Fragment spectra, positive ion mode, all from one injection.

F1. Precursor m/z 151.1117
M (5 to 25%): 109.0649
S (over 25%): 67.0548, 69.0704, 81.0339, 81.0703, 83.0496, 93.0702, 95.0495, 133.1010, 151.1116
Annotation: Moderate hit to Perillaldehyde, C=C(C)C1CC=C(C=O)CC1; C10H14O as [M+H]+. The formula is firmer than the structure. Alternative with the same formula: Myrtenal (CC1(C)C2CC=C(C=O)C1C2). tR 6.1 min.

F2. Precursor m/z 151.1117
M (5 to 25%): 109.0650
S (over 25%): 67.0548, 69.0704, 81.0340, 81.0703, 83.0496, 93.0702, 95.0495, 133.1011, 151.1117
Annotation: Formula C10H14O ([M+H]+), rings plus double bonds: 4. No structure assigned. tR 6.0 min.

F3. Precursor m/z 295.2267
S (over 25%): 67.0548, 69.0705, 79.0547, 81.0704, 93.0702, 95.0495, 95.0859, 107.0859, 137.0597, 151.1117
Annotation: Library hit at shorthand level: FA 18:3;O | C18H30O3 | [M+H]+. The places of the oxygens and of any double bond are not determined. tR 6.0 min.

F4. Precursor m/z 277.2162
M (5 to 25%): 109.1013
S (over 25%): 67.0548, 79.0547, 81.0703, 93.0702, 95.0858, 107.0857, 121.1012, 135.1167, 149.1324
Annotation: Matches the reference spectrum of FA 18:3;O: C18H30O3, ion [M+H-H2O]+. tR 6.1 min.

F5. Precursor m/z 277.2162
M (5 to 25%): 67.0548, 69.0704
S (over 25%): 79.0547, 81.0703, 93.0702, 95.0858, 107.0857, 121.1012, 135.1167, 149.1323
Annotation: Lipid FA 18:3;O (C18H30O3, [M+H-H2O]+), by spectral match. tR 6.2 min.

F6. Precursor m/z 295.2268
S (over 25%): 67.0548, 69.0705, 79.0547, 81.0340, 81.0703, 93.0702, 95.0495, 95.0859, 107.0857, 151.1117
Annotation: [M+H]+ of FA 18:3;O, C18H30O3; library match, given at the level the spectrum supports. tR 6.0 min.

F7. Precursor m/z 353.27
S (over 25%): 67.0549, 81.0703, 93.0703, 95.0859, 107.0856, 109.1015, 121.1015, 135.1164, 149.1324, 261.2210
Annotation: [M+H]+ of MG 18:3, C21H36O4; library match, given at the level the spectrum supports. Double-bond position and branching are not determined. tR 6.2 min.

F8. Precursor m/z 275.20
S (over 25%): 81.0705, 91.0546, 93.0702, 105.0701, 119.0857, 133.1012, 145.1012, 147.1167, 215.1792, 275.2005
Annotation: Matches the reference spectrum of FA 18:4;O: C18H28O3, ion [M+H-H2O]+. tR 6.2 min.

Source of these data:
Species: Euphorbiaceae
MS platform: Q-Exactive Plus
Preparation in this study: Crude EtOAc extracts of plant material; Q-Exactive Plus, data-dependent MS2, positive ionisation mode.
Sample: extract: ethyl acetate; setting: New Caledonia; method: Q-Exactive Plus, ddMS2, positive mode; material: plant crude extract
Dataset: New Caledonian Euphorbiaceae part1
Accession: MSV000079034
